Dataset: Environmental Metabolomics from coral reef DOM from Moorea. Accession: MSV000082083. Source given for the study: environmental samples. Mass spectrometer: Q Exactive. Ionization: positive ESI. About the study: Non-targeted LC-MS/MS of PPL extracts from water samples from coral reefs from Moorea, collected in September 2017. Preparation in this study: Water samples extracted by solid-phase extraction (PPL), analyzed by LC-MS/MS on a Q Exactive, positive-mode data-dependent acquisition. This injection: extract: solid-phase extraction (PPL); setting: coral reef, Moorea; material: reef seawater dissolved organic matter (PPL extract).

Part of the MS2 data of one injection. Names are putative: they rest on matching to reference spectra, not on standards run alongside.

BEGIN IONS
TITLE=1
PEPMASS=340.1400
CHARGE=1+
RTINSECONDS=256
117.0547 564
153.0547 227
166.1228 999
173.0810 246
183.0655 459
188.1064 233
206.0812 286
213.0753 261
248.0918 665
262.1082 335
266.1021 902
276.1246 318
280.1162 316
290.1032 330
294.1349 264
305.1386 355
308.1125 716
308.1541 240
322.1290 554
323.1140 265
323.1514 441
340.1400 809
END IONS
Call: Ion formula C16H22NO7+; adduct and structure open. Confidence 1.00.
Annotated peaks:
  117.0547 C5H9O3+
  153.0547 C8H9O3+ (loss of C8H13NO4)
  166.1228 C10H16NO+ (loss of C6H6O6)
  173.0810 C8H13O4+ (loss of C8H9NO3)
  183.0655 C9H11O4+ (loss of C7H11NO3)
  188.1064 C12H14NO+ (loss of C4H8O6)
  206.0812 C11H12NO3+ (loss of C5H10O4)
  213.0753 C10H13O5+ (loss of C6H9NO2)
  248.0918 C13H14NO4+ (loss of C3H8O3)
  262.1082 C14H16NO4+ (loss of C2H6O3)
  266.1021 C13H16NO5+ (loss of C3H6O2)
  290.1032 C15H16NO5+ (loss of CH6O2)
  308.1125 C15H18NO6+ (loss of CH4O)
  322.1290 C16H20NO6+ (loss of H2O)
  340.1400 precursor

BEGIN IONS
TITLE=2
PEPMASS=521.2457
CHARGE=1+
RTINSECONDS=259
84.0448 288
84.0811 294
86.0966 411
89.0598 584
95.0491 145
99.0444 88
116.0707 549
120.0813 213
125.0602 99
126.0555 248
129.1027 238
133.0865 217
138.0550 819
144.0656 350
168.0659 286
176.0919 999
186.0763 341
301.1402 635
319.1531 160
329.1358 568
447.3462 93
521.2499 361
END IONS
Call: Ion formula C21H37N4O11+; adduct and structure open. Another ion of the same compound would help confirm this. Confidence 0.93.
Annotated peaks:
  84.0448 C4H6NO+
  84.0811 C5H10N+
  86.0966 C5H12N+
  89.0598 C4H9O2+
  95.0491 C6H7O+
  99.0444 C5H7O2+
  116.0707 C5H10NO2+
  120.0813 C8H10N+
  125.0602 C7H9O2+
  126.0555 C6H8NO2+
  129.1027 C6H13N2O+
  133.0865 C6H13O3+
  138.0550 C7H8NO2+
  144.0656 C6H10NO3+
  168.0659 C8H10NO3+
  176.0919 C7H14NO4+
  186.0763 C8H12NO4+
  301.1402 C13H21N2O6+
  521.2499 precursor

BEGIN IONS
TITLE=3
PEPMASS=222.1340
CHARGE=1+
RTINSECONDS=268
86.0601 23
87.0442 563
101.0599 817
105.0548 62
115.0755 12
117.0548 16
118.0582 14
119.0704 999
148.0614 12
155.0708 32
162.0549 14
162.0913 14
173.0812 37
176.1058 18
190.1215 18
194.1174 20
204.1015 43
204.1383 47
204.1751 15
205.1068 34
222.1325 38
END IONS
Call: Likely formula C9H16O5 ([M+NH4]+, ion C9H20NO5+). Confidence 0.96.
Structure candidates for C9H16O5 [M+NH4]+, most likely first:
  [(2R)-4-methoxy-4-oxobutan-2-yl] (3R)-3-hydroxybutanoate, COC(=O)CC(C)OC(=O)CC(C)O (in silico): 0.15
  none of these: 0.85
Annotated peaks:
  87.0442 C4H7O2+ (loss of C5H13NO3)
  101.0599 C5H9O2+ (loss of C4H11NO3)
  105.0548 C4H9O3+ (loss of C5H11NO2)
  119.0704 C5H11O3+ (loss of C4H9NO2)
  222.1325 precursor

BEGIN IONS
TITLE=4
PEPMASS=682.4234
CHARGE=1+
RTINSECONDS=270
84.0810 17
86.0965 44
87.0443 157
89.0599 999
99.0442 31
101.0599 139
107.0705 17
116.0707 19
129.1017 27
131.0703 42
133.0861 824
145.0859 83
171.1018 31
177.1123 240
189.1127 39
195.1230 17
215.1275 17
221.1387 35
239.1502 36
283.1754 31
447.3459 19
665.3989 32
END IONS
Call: Likely formula C29H60O16 ([M+NH4]+, ion C29H64NO16+). Confidence 0.79.
Structure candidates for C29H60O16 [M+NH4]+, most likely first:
  OCCOCCOCCOCCOCCOCCOCCOCC(O)COCCOCCOCCOCCOCCOCCO (in silico): 0.09
  COC(O)COCCOCCOCCOCCOCCOCCOCCOCCOCCOCCOCCOCCOCCO: 0.05
  OCCOCCOCCOCCOCCOCCOCC(O)CC(O)COCCOCCOCCOCCOCCOCCO (in silico): 0.03
  none of these: 0.83
Annotated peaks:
  87.0443 C4H7O2+
  89.0599 C4H9O2+
  101.0599 C5H9O2+
  131.0703 C6H11O3+
  133.0861 C6H13O3+
  145.0859 C7H13O3+
  177.1123 C8H17O4+

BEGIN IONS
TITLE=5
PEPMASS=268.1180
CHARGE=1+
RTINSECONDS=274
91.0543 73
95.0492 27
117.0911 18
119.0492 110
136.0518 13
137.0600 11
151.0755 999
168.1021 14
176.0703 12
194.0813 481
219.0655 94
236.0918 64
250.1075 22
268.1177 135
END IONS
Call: Likely formula C13H17NO5 ([M+H]+, ion C13H18NO5+). Confidence 0.98.
Annotated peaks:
  91.0543 C7H7+ (loss of C6H11NO5)
  119.0492 C8H7O+ (loss of C5H11NO4)
  151.0755 C9H11O2+ (loss of C4H7NO3)
  194.0813 C10H12NO3+ (loss of C3H6O2)
  219.0655 C12H11O4+ (loss of CH7NO)
  236.0918 C12H14NO4+ (loss of CH4O)
  268.1177 precursor

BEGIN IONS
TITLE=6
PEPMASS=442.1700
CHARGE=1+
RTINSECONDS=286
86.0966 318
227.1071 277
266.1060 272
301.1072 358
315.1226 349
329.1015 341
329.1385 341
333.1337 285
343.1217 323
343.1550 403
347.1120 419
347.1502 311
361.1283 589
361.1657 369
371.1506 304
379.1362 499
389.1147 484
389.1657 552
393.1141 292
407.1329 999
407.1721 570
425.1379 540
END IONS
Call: Ion formula C20H28NO10+; adduct and structure open. Confidence 0.99.
Annotated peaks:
  227.1071 C15H15O2+
  301.1072 C17H17O5+ (loss of C3H11NO5)
  315.1226 C18H19O5+ (loss of C2H9NO5)
  329.1015 C18H17O6+ (loss of C2H11NO4)
  329.1385 C19H21O5+ (loss of CH7NO5)
  333.1337 C18H21O6+ (loss of C2H7NO4)
  347.1120 C18H19O7+ (loss of C2H9NO3)
  347.1502 C19H23O6+ (loss of CH5NO4)
  361.1283 C19H21O7+ (loss of CH7NO3)
  407.1329 C20H23O9+ (loss of H2O + NH3)

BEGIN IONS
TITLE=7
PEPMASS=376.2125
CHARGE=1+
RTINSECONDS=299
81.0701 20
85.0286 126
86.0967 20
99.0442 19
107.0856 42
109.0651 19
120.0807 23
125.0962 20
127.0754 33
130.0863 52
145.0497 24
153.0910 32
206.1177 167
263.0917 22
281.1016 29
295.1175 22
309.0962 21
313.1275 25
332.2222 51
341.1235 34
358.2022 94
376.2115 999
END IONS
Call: Likely formula C21H29NO5 ([M+H]+, ion C21H30NO5+). Confidence 0.72.
Annotated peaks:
  81.0701 C6H9+
  85.0286 C4H5O2+
  86.0967 C5H12N+
  99.0442 C5H7O2+
  107.0856 C8H11+
  109.0651 C7H9O+
  120.0807 C8H10N+
  125.0962 C8H13O+
  127.0754 C7H11O2+
  130.0863 C6H12NO2+
  145.0497 C6H9O4+
  153.0910 C9H13O2+
  206.1177 C12H16NO2+ (loss of C9H14O3)
  263.0917 C14H15O5+ (loss of C7H15N)
  332.2222 C20H30NO3+ (loss of CO2)
  358.2022 C21H28NO4+ (loss of H2O)
  376.2115 precursor

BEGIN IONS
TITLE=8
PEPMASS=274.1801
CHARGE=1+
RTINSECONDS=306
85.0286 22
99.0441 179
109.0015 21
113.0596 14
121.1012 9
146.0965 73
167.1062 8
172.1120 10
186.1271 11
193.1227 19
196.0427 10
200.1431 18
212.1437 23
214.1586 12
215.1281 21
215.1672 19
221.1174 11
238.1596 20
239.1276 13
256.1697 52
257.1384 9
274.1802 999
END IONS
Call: Likely formula C17H23NO2 ([M+H]+, ion C17H24NO2+). Confidence 0.84.
Annotated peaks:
  85.0286 C4H5O2+ (loss of C13H19N)
  99.0441 C5H7O2+ (loss of C12H17N)
  113.0596 C6H9O2+ (loss of C11H15N)
  121.1012 C9H13+ (loss of C8H11NO2)
  146.0965 C10H12N+ (loss of C7H12O2)
  167.1062 C10H15O2+ (loss of C7H9N)
  172.1120 C12H14N+ (loss of C5H10O2)
  186.1271 C13H16N+ (loss of C4H8O2)
  193.1227 C12H17O2+ (loss of C5H7N)
  200.1431 C14H18N+ (loss of C3H6O2)
  212.1437 C15H18N+ (loss of C2H6O2)
  214.1586 C15H20N+ (loss of C2H4O2)
  215.1672 C15H21N+•
  238.1596 C17H20N+ (loss of 2 H2O)
  256.1697 C17H22NO+ (loss of H2O)
  274.1802 precursor

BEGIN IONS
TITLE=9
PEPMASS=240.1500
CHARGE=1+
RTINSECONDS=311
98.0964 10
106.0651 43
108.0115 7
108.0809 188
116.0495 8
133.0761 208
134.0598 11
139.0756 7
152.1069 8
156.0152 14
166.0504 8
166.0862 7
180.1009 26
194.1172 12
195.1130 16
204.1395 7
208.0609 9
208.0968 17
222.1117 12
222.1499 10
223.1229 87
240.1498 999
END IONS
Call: Ditolylguanidine, Cc1ccccc1N=C(N)Nc1ccccc1C; C15H17N3, [M+H]+. No standard was run. Confidence 0.92.
Structure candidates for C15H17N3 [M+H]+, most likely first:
  Ditolylguanidine, Cc1ccccc1N=C(N)Nc1ccccc1C: 0.92
  none of these: 0.08
Annotated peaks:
  98.0964 C6H12N+ (loss of C9H6N2)
  106.0651 C7H8N+ (piece *Nc1ccccc1C)
  108.0809 C7H10N+ (piece *Nc1ccccc1C)
  133.0761 C8H9N2+ (piece *C(N)=Nc1ccccc1C)
  223.1229 C15H15N2+ (loss of NH3)
  240.1498 precursor

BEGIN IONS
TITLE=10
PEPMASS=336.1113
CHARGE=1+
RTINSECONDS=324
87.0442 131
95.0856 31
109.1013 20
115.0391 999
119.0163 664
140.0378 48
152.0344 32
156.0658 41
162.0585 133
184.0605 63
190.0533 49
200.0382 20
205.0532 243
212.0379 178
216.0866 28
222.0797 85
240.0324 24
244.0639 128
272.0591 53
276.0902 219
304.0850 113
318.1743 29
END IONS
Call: Likely formula C13H21NO7S ([M+H]+, ion C13H22NO7S+). Class: Carboxylic acids and derivatives. Confidence 0.99.
Structure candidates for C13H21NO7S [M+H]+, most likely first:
  COC(=O)CCSCC(NC(=O)CCC(=O)OC)C(=O)OC (in silico): 0.17
  none of these: 0.83
Annotated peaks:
  87.0442 C4H7O2+
  115.0391 C5H7O3+
  119.0163 C4H7O2S+
  140.0378 C3H10NO3S+ (loss of C10H12O4)
  156.0658 C7H10NO3+ (loss of C6H12O4S)
  162.0585 C6H12NO2S+ (loss of C7H10O5)
  184.0605 C8H10NO4+ (loss of C5H12O3S)
  190.0533 C7H12NO3S+ (loss of C6H10O4)
  205.0532 C8H13O4S+ (loss of C5H9NO3)
  222.0797 C8H16NO4S+ (loss of C5H6O3)
  244.0639 C10H14NO4S+ (loss of C3H8O3)
  272.0591 C11H14NO5S+ (loss of C2H8O2)
  276.0902 C11H18NO5S+ (loss of C2H4O2)
  304.0850 C12H18NO6S+ (loss of CH4O)

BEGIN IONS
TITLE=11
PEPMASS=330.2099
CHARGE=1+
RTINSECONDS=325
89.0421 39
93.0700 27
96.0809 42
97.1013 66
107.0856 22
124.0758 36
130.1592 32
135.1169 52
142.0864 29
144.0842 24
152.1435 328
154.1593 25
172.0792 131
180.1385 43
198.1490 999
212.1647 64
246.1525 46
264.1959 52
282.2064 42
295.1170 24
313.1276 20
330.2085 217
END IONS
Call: Likely formula C17H31NO3S ([M+H]+, ion C17H32NO3S+). Confidence 0.83.
Annotated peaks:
  96.0809 C6H10N+
  97.1013 C7H13+
  135.1169 C10H15+ (loss of C7H17NO3S)
  152.1435 C10H18N+ (loss of C7H14O3S)
  172.0792 C8H14NOS+ (loss of C9H18O2)
  180.1385 C11H18NO+ (loss of C6H14O2S)
  198.1490 C11H20NO2+ (loss of C6H12OS)
  212.1647 C12H22NO2+ (loss of C5H10OS)
  246.1525 C12H24NO2S+ (loss of C5H8O)
  264.1959 C16H26NO2+ (loss of CH6OS)
  282.2064 C16H28NO3+ (loss of CH4S)
  330.2085 precursor

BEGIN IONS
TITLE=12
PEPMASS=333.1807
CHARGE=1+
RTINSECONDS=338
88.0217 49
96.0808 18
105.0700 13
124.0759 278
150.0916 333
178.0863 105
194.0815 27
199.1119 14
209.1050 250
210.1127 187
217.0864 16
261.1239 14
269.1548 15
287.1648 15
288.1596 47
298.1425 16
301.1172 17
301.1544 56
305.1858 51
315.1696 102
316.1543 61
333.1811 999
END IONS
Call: Best ion formula, uncertain: C18H25N2O4+. Confidence 0.72.
Annotated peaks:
  96.0808 C6H10N+
  105.0700 C8H9+
  124.0759 C7H10NO+
  150.0916 C9H12NO+ (loss of C9H13NO3)
  178.0863 C10H12NO2+ (loss of C8H13NO2)
  194.0815 C10H12NO3+ (loss of C8H13NO)
  199.1119 C14H15O+ (loss of C4H10N2O3)
  209.1050 C11H15NO3+•
  210.1127 C11H16NO3+ (loss of C7H9NO)
  217.0864 C13H13O3+ (loss of C5H12N2O)
  261.1239 C14H17N2O3+ (loss of C4H8O)
  288.1596 C17H22NO3+ (loss of CH3NO)
  301.1544 C17H21N2O3+ (loss of CH4O)
  305.1858 C17H25N2O3+ (loss of CO)
  315.1696 C18H23N2O3+ (loss of H2O)
  316.1543 C18H22NO4+ (loss of NH3)
  333.1811 precursor

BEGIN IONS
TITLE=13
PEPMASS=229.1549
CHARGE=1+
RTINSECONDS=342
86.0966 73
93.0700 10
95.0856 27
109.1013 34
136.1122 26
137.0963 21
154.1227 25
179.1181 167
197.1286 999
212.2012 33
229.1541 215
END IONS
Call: Likely formula C11H20N2O3 ([M+H]+, ion C11H21N2O3+). Class: Fatty Acyls. Confidence 0.99.
Structure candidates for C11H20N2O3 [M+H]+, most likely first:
  Desthiobiotin methyl ester, COC(=O)CCCCCC1NC(=O)NC1C: 0.46
  none of these: 0.54
Annotated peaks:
  86.0966 C5H12N+ (loss of C6H9NO3)
  179.1181 C10H15N2O+ (loss of CH6O2)
  197.1286 C10H17N2O2+ (loss of CH4O)
  229.1541 precursor

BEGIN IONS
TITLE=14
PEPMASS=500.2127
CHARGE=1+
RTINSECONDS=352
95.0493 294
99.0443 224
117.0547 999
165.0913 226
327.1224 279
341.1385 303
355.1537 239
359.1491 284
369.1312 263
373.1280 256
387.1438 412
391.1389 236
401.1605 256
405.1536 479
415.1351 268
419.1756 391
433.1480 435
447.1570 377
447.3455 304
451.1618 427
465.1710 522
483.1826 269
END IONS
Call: Ion formula C23H34NO11+; adduct and structure open. Confidence 0.99.
Annotated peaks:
  95.0493 C6H7O+
  99.0443 C5H7O2+
  117.0547 C5H9O3+
  165.0913 C10H13O2+
  341.1385 C20H21O5+ (loss of C3H13NO6)
  355.1537 C21H23O5+ (loss of C2H11NO6)
  359.1491 C20H23O6+ (loss of C3H11NO5)
  373.1280 C20H21O7+ (loss of C3H13NO4)
  387.1438 C21H23O7+ (loss of C2H11NO4)
  391.1389 C20H23O8+ (loss of C3H11NO3)
  401.1605 C22H25O7+ (loss of CH9NO4)
  405.1536 C21H25O8+ (loss of C2H9NO3)

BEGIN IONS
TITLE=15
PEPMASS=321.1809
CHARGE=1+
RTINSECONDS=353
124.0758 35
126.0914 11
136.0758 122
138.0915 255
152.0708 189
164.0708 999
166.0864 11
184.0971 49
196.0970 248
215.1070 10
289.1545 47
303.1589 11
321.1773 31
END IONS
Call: Best ion formula, uncertain: C17H25N2O4+. Another ion of the same compound would help confirm this. Confidence 0.72.
Annotated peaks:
  136.0758 C8H10NO+ (loss of C9H15NO3)
  138.0915 C8H12NO+ (loss of C9H13NO3)
  152.0708 C8H10NO2+ (loss of C9H15NO2)
  164.0708 C9H10NO2+ (loss of C8H15NO2)
  184.0971 C9H14NO3+ (loss of C8H11NO)
  196.0970 C10H14NO3+ (loss of C7H11NO)
  289.1545 C16H21N2O3+ (loss of CH4O)
  321.1773 precursor

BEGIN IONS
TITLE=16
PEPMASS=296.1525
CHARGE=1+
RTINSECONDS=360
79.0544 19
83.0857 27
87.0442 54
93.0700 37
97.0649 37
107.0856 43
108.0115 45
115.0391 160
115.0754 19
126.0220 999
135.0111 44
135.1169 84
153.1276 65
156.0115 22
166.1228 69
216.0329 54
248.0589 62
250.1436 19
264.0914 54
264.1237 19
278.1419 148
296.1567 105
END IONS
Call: Likely formula C12H25NO5S ([M+H]+, ion C12H26NO5S+). Confidence 0.94.
Annotated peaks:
  87.0442 C4H7O2+
  107.0856 C8H11+ (loss of C4H15NO5S)
  108.0115 C2H6NO2S+ (loss of C10H20O3)
  115.0391 C5H7O3+ (loss of C7H19NO2S)
  126.0220 C2H8NO3S+ (loss of C10H18O2)
  135.0111 C4H7O3S+ (loss of C8H19NO2)
  135.1169 C10H15+ (loss of C2H11NO5S)
  153.1276 C10H17O+ (loss of C2H9NO4S)
  166.1228 C10H16NO+ (loss of C2H10O4S)
  278.1419 C12H24NO4S+ (loss of H2O)

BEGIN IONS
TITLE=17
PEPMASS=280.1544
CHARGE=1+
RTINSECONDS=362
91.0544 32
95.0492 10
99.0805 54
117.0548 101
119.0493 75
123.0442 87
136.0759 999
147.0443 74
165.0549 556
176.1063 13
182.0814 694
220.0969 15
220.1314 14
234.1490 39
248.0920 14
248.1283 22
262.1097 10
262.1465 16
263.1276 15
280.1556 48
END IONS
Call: [M+H]+ of C15H21NO4; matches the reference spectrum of C(CCCC)C(=O)NC(Cc1ccc(O)cc1)C(=O)O. Isomers are not excluded.
Annotated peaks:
  91.0544 C7H7+ benzyl/tropylium
  99.0805 C6H11O+ (loss of C9H11NO3)
  119.0493 C8H7O+ (loss of C7H15NO3)
  123.0442 C7H7O2+ (loss of C8H15NO2)
  136.0759 C8H10NO+ tyrosine immonium
  147.0443 C9H7O2+ (loss of C6H15NO2)
  165.0549 C9H9O3+ (piece *C(Cc1ccc(O)cc1)C(=O)O)
  182.0814 C9H12NO3+ (loss of C6H10O)
  234.1490 C14H20NO2+ (loss of CH2O2)
  280.1556 precursor

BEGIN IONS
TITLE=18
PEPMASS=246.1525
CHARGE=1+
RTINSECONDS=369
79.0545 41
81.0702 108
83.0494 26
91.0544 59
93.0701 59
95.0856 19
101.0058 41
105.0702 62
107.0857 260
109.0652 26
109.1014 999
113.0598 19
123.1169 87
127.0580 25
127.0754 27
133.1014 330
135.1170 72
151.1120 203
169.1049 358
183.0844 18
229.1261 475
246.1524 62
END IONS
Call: Ion formula C12H24NO2S+; adduct and structure open. Confidence 0.97.
Annotated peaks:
  79.0545 C6H7+ (loss of C6H17NO2S)
  81.0702 C6H9+ (loss of C6H15NO2S)
  91.0544 C7H7+ (loss of C5H17NO2S)
  93.0701 C7H9+ (loss of C5H15NO2S)
  101.0058 C4H5OS+ (loss of C8H19NO)
  105.0702 C8H9+ (loss of C4H15NO2S)
  107.0857 C8H11+ (loss of C4H13NO2S)
  109.1014 C8H13+ (loss of C4H11NO2S)
  123.1169 C9H15+ (loss of C3H9NO2S)
  133.1014 C10H13+ (loss of C2H11NO2S)
  135.1170 C10H15+ (loss of C2H9NO2S)
  151.1120 C10H15O+ (loss of C2H9NOS)
  169.1049 C10H17S+ (loss of C2H7NO2)
  229.1261 C12H21O2S+ (loss of NH3)
  246.1524 precursor

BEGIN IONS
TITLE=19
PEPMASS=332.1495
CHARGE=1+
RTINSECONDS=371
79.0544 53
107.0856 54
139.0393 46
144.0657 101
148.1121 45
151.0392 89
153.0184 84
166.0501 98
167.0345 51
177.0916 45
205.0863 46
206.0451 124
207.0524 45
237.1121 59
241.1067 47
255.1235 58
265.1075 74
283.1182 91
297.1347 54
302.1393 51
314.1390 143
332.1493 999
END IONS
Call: Ion formula C18H22NO5+; adduct and structure open. Confidence 0.98.
Annotated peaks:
  79.0544 C6H7+
  107.0856 C8H11+
  139.0393 C7H7O3+ (loss of C11H15NO2)
  144.0657 C6H10NO3+ (loss of C12H12O2)
  148.1121 C10H14N+ (loss of C8H8O5)
  151.0392 C8H7O3+ (loss of C10H15NO2)
  153.0184 C7H5O4+ (loss of C11H17NO)
  166.0501 C8H8NO3+ (loss of C10H14O2)
  167.0345 C8H7O4+ (loss of C10H15NO)
  177.0916 C11H13O2+ (loss of C7H9NO3)
  205.0863 C12H13O3+ (loss of C6H9NO2)
  206.0451 C10H8NO4+ (loss of C8H14O)
  207.0524 C10H9NO4+•
  237.1121 C13H17O4+ (loss of C5H5NO)
  241.1067 C12H17O5+ (loss of C6H5N)
  255.1235 C13H19O5+ (loss of C5H3N)
  265.1075 C14H17O5+ (loss of C4H5N)
  302.1393 C17H20NO4+ (loss of CH2O)
  314.1390 C18H20NO4+ (loss of H2O)
  332.1493 precursor

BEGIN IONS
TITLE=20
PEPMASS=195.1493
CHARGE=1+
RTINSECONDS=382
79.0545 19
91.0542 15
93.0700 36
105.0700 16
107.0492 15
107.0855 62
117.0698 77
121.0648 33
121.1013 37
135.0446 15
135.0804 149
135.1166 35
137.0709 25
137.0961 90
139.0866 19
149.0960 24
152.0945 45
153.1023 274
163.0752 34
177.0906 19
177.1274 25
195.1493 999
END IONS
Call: Ion formula C11H19N2O+; adduct and structure open. Confidence 0.98.
Annotated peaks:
  79.0545 C6H7+ (loss of C5H12N2O)
  91.0542 C7H7+ (loss of C4H12N2O)
  93.0700 C7H9+ (loss of C4H10N2O)
  105.0700 C8H9+ (loss of C3H10N2O)
  107.0492 C7H7O+ (loss of C4H12N2)
  107.0855 C8H11+ (loss of C3H8N2O)
  117.0698 C9H9+ (loss of C2H10N2O)
  121.0648 C8H9O+ (loss of C3H10N2)
  121.1013 C9H13+ (loss of C2H6N2O)
  135.0804 C9H11O+ (loss of C2H8N2)
  135.1166 C10H15+ (loss of CH4N2O)
  137.0709 C7H9N2O+ (loss of C4H10)
  137.0961 C9H13O+ (loss of C2H6N2)
  139.0866 C7H11N2O+ (loss of C4H8)
  149.0960 C10H13O+ (loss of CH6N2)
  152.0945 C8H12N2O+•
  153.1023 C8H13N2O+ (loss of C3H6)
  195.1493 precursor
